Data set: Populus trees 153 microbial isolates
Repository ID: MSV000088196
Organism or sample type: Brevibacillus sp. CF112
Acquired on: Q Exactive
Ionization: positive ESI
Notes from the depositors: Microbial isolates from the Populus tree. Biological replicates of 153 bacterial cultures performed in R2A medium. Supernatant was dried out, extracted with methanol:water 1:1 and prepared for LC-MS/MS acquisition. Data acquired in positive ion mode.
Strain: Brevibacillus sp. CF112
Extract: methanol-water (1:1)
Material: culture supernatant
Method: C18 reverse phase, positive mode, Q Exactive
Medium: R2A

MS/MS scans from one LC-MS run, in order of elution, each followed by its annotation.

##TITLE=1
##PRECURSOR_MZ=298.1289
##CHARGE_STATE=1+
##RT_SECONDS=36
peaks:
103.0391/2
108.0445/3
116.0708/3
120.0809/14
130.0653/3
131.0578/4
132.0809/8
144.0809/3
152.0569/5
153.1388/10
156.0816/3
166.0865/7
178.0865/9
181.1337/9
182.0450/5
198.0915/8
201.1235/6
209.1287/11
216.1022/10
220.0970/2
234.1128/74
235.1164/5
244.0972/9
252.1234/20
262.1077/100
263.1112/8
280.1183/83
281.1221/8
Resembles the [M+H]+ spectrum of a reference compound (O=CC(NC(Cc1ccccc1)C(=O)O)C(O)C(O)C(O)CO, m/z 328.1391); the precursor differs by -CH2O. 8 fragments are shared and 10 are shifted. Formula C14H19NO6, [M+H]+. The scaffold is a hypothesis.
Peak formulas, by exact mass: 280.1183 C14H18NO5+ (loss of H2O) | 262.1077 C14H16NO4+ (loss of 2 H2O) | 252.1234 C13H18NO4+ (loss of CH2O2) | 244.0972 C14H14NO3+ (loss of 3 H2O) | 234.1128 C13H16NO3+ (loss of CH2O2 + H2O) | 220.0970 C12H14NO3+ (loss of C2H6O3) | 216.1022 C13H14NO2+ (loss of CH6O4) | 198.0915 C13H12NO+ (loss of CH8O5) | 178.0865 C10H12NO2+ (loss of C4H8O4) | 166.0865 C9H12NO2+ (loss of C5H8O4) | 156.0816 C11H10N+ (loss of C3H10O6) | 144.0809 C10H10N+ (loss of C4H10O6) | 132.0809 C9H10N+ (loss of C5H10O6) | 130.0653 C9H8N+ (loss of C5H12O6)

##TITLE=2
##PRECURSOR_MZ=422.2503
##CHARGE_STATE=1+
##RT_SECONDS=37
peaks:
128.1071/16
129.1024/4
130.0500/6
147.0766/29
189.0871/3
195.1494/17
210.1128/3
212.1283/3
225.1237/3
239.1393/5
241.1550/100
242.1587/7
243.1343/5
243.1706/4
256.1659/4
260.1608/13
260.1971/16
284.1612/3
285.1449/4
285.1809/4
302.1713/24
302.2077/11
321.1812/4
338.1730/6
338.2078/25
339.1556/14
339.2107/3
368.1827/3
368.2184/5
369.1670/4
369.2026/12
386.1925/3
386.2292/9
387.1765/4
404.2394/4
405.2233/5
C18H36N3O8+; most likely C18H35N3O8 as [M+H]+. No structure assigned. Estimated probability 0.91.
Peak formulas, by exact mass: 405.2233 C18H33N2O8+ (loss of NH3) | 386.2292 C18H32N3O6+ (loss of 2 H2O) | 369.2026 C18H29N2O6+ (loss of 2 H2O + NH3) | 368.2184 C18H30N3O5+ (loss of 3 H2O) | 338.2078 C17H28N3O4+ (loss of CH8O4) | 302.2077 C14H28N3O4+ (loss of C4H8O4) | 302.1713 C13H24N3O5+ (loss of C5H12O3) | 260.1971 C12H26N3O3+ (loss of C6H10O5) | 260.1608 C11H22N3O4+ (loss of C7H14O4) | 243.1706 C12H23N2O3+ (loss of C6H13NO5) | 243.1343 C11H19N2O4+ (loss of C7H17NO4) | 241.1550 C12H21N2O3+ (loss of C6H15NO5) | 195.1494 C11H19N2O+ | 147.0766 C5H11N2O3+ | 130.0500 C5H8NO3+ | 129.1024 C6H13N2O+ | 128.1071 C7H14NO+

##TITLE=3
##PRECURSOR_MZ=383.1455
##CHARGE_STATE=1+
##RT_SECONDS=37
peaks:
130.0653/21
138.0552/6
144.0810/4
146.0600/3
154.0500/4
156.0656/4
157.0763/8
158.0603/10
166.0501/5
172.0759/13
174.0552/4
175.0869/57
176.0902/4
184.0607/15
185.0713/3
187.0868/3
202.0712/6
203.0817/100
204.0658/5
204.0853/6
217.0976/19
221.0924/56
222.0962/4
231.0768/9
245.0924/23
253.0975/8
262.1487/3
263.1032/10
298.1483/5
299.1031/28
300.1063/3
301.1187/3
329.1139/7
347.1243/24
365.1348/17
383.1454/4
C17H23N2O8+; most likely C17H22N2O8 as [M+H]+. No structure assigned. Estimated probability 0.98.
Peak formulas, by exact mass: 383.1454 C17H23N2O8+ precursor | 365.1348 C17H21N2O7+ (loss of H2O) | 347.1243 C17H19N2O6+ (loss of 2 H2O) | 329.1139 C17H17N2O5+ (loss of 3 H2O) | 299.1031 C16H15N2O4+ (loss of CH8O4) | 263.1032 C13H15N2O4+ (loss of C4H8O4) | 253.0975 C15H13N2O2+ (loss of C2H10O6) | 245.0924 C13H13N2O3+ (loss of C4H10O5) | 231.0768 C12H11N2O3+ (loss of C5H12O5) | 221.0924 C11H13N2O3+ (loss of C6H10O5) | 217.0976 C12H13N2O2+ (loss of C5H10O6) | 204.0658 C11H10NO3+ (loss of C6H13NO5) | 203.0817 C11H11N2O2+ (loss of C6H12O6) | 202.0712 C8H12NO5+ (loss of C9H11NO3) | 184.0607 C8H10NO4+ (loss of C9H13NO4) | 175.0869 C10H11N2O+ | 172.0759 C11H10NO+ | 166.0501 C8H8NO3+ | 158.0603 C10H8NO+ | 157.0763 C10H9N2+ | 138.0552 C7H8NO2+ | 130.0653 C9H8N+

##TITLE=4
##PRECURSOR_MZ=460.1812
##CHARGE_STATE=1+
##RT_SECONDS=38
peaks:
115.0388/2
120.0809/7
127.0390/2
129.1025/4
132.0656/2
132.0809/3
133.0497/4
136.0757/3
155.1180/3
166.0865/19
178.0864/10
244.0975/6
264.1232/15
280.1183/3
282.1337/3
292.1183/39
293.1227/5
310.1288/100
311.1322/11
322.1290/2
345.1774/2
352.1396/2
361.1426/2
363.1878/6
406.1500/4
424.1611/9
C20H30NO11+; most likely C20H29NO11 as [M+H]+. No structure assigned. Estimated probability 0.94.
Peak formulas, by exact mass: 424.1611 C20H26NO9+ (loss of 2 H2O) | 310.1288 C15H20NO6+ (loss of C5H10O5) | 292.1183 C15H18NO5+ (loss of C5H12O6) | 264.1232 C14H18NO4+ (loss of C6H12O7) | 244.0975 C14H14NO3+ | 178.0864 C10H12NO2+ | 166.0865 C9H12NO2+

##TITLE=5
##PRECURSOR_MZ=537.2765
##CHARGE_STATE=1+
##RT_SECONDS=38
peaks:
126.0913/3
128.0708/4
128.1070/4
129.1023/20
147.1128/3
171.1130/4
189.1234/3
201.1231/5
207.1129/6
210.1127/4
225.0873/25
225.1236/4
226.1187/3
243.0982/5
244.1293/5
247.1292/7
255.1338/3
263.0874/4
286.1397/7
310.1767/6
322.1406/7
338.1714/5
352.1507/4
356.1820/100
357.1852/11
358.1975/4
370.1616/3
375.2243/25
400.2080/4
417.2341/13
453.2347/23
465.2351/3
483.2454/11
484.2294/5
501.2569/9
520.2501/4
Level 4: C22H41N4O11+.
Peak formulas, by exact mass: 520.2501 C22H38N3O11+ (loss of NH3) | 501.2569 C22H37N4O9+ (loss of 2 H2O) | 484.2294 C22H34N3O9+ (loss of 2 H2O + NH3) | 483.2454 C22H35N4O8+ (loss of 3 H2O) | 400.2080 C18H30N3O7+ (loss of C4H11NO4) | 375.2243 C16H31N4O6+ (loss of C6H10O5) | 356.1820 C16H26N3O6+ (loss of C6H15NO5) | 310.1767 C15H24N3O4+ | 286.1397 C12H20N3O5+ | 247.1292 C10H19N2O5+ | 244.1293 C10H18N3O4+ | 243.0982 C10H15N2O5+ | 225.0873 C10H13N2O4+ | 207.1129 C11H15N2O2+ | 201.1231 C9H17N2O3+ | 171.1130 C8H15N2O2+ | 129.1023 C6H13N2O+

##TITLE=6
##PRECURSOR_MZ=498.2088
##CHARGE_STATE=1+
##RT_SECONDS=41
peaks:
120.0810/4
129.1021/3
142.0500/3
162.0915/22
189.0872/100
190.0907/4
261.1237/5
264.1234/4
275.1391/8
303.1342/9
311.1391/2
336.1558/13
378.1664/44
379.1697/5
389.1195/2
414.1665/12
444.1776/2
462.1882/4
C22H32N3O10+; most likely C22H31N3O10 as [M+H]+. No structure assigned. Estimated probability 0.90.
Peak formulas, by exact mass: 462.1882 C22H28N3O8+ (loss of 2 H2O) | 414.1665 C21H24N3O6+ (loss of CH8O4) | 378.1664 C18H24N3O6+ (loss of C4H8O4) | 336.1558 C16H22N3O5+ (loss of C6H10O5) | 303.1342 C16H19N2O4+ (loss of C6H13NO6) | 275.1391 C15H19N2O3+ | 264.1234 C14H18NO4+ | 261.1237 C14H17N2O3+ | 189.0872 C7H13N2O4+ | 162.0915 C10H12NO+

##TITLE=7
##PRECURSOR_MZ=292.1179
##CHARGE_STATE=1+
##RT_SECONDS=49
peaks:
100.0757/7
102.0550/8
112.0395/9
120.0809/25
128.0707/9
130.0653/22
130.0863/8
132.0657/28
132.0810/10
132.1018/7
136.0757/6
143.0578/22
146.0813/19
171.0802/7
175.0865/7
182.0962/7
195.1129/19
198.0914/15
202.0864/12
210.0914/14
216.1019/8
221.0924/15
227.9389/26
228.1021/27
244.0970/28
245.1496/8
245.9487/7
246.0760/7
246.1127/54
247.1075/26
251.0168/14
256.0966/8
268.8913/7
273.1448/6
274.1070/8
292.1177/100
Ion formula probably C15H18NO5+. Estimated probability 0.76.
Peak formulas, by exact mass: 292.1177 C15H18NO5+ precursor | 274.1070 C15H16NO4+ (loss of H2O) | 256.0966 C15H14NO3+ (loss of 2 H2O) | 246.1127 C14H16NO3+ (loss of CH2O2) | 246.0760 C13H12NO4+ (loss of C2H6O) | 244.0970 C14H14NO3+ (loss of CH4O2) | 228.1021 C14H14NO2+ (loss of CH2O2 + H2O) | 216.1019 C13H14NO2+ (loss of C2H4O3) | 210.0914 C14H12NO+ (loss of CH6O4) | 202.0864 C12H12NO2+ (loss of C3H6O3) | 198.0914 C13H12NO+ (loss of C2H6O4) | 182.0962 C13H12N+ (loss of C2H6O5) | 171.0802 C12H11O+ (loss of C3H7NO4) | 146.0813 C6H12NO3+ (loss of C9H6O2) | 136.0757 C8H10NO+ (loss of C7H8O4) | 132.0810 C9H10N+ (loss of C6H8O5) | 132.0657 C5H10NO3+ (loss of C10H8O2) | 130.0863 C6H12NO2+ (loss of C9H6O3) | 130.0653 C9H8N+ (loss of C6H10O5) | 128.0707 C6H10NO2+ (loss of C9H8O3) | 112.0395 C5H6NO2+ (loss of C10H12O3) | 102.0550 C4H8NO2+ (loss of C11H10O3) | 100.0757 C5H10NO+ (loss of C10H8O4)

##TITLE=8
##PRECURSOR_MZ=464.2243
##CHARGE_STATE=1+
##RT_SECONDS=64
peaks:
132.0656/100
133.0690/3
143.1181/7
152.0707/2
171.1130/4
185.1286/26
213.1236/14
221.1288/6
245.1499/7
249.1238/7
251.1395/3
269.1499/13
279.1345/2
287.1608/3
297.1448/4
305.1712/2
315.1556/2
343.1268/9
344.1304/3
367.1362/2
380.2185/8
C19H34N3O10+; most likely C19H33N3O10 as [M+H]+. No structure assigned. Estimated probability 0.90.
Peak formulas, by exact mass: 269.1499 C13H21N2O4+ (loss of C6H13NO6) | 249.1238 C13H17N2O3+ | 245.1499 C11H21N2O4+ | 221.1288 C12H17N2O2+ | 213.1236 C10H17N2O3+ | 185.1286 C9H17N2O2+ | 171.1130 C8H15N2O2+ | 143.1181 C7H15N2O+ | 132.0656 C5H10NO3+

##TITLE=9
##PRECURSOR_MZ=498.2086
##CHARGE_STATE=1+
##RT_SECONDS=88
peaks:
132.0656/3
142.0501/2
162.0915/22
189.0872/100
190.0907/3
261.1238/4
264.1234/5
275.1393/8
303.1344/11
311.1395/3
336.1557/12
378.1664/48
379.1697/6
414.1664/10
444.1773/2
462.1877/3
C22H32N3O10+; most likely C22H31N3O10 as [M+H]+. No structure assigned. Estimated probability 0.90.
Peak formulas, by exact mass: 414.1664 C21H24N3O6+ (loss of CH8O4) | 378.1664 C18H24N3O6+ (loss of C4H8O4) | 336.1557 C16H22N3O5+ (loss of C6H10O5) | 303.1344 C16H19N2O4+ (loss of C6H13NO6) | 275.1393 C15H19N2O3+ | 264.1234 C14H18NO4+ | 189.0872 C7H13N2O4+ | 162.0915 C10H12NO+

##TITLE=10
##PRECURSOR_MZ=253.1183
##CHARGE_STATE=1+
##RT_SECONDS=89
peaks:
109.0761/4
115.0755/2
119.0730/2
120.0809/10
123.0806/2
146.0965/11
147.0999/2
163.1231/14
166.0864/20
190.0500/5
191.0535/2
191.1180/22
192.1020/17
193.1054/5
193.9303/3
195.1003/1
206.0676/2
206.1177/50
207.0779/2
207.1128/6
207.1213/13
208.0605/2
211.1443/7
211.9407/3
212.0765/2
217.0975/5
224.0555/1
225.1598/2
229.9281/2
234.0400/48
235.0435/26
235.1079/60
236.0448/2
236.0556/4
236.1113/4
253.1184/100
The ion is C12H17N2O4+. Estimated probability 0.99.
Peak formulas, by exact mass: 253.1184 C12H17N2O4+ precursor | 235.1079 C12H15N2O3+ (loss of H2O) | 217.0975 C12H13N2O2+ (loss of 2 H2O) | 207.1128 C11H15N2O2+ (loss of CH2O2) | 192.1020 C11H14NO2+ (loss of CH3NO2) | 191.1180 C11H15N2O+ (loss of CH2O3) | 190.0500 C10H8NO3+ (loss of C2H9NO) | 166.0864 C9H12NO2+ (loss of C3H5NO2) | 163.1231 C10H15N2+ (loss of C2H2O4) | 146.0965 C10H12N+ (loss of C2H5NO4) | 109.0761 C6H9N2+ (loss of C6H8O4)

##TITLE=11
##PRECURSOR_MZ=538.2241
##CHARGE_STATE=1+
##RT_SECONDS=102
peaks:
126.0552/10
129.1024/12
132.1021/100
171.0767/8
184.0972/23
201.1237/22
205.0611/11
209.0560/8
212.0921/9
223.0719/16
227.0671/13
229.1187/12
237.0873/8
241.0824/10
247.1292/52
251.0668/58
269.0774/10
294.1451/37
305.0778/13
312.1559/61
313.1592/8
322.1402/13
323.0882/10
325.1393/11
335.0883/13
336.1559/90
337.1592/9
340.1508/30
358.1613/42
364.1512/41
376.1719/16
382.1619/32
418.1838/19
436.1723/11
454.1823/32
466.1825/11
C21H36N3O13+; most likely C21H35N3O13 as [M+H]+. No structure assigned. Estimated probability 0.96.
Peak formulas, by exact mass: 466.1825 C21H28N3O9+ (loss of H8O4) | 454.1823 C20H28N3O9+ (loss of CH8O4) | 436.1723 C20H26N3O8+ (loss of CH10O5) | 382.1619 C19H26O8+• | 376.1719 C15H26N3O8+ (loss of C6H10O5) | 364.1512 C19H24O7+• | 358.1613 C15H24N3O7+ (loss of C6H12O6) | 340.1508 C15H22N3O6+ (loss of C6H14O7) | 336.1559 C18H24O6+• | 325.1393 C15H21N2O6+ | 322.1402 C17H22O6+• | 312.1559 C14H22N3O5+ | 294.1451 C14H20N3O4+ | 269.0774 C11H13N2O6+ | 251.0668 C11H11N2O5+ | 247.1292 C10H19N2O5+ | 241.0824 C10H13N2O5+ | 237.0873 C11H13N2O4+ | 229.1187 C10H17N2O4+ | 227.0671 C9H11N2O5+ | 223.0719 C10H11N2O4+ | 212.0921 C10H14NO4+ | 209.0560 C9H9N2O4+ | 205.0611 C10H9N2O3+ | 201.1237 C9H17N2O3+ | 184.0972 C9H14NO3+ | 171.0767 C7H11N2O3+ | 132.1021 C6H14NO2+ | 129.1024 C6H13N2O+ | 126.0552 C6H8NO2+

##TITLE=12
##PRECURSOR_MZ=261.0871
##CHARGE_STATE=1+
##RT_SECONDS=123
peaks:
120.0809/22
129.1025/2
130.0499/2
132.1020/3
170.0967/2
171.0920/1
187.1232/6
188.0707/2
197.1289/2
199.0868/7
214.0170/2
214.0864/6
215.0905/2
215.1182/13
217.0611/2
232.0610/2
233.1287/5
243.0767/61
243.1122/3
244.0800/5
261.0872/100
Ion formula probably C13H13N2O4+. Estimated probability 0.69.
Peak formulas, by exact mass: 261.0872 C13H13N2O4+ precursor | 243.0767 C13H11N2O3+ (loss of H2O) | 199.0868 C12H11N2O+ (loss of CH2O3) | 188.0707 C11H10NO2+ (loss of C2H3NO2)
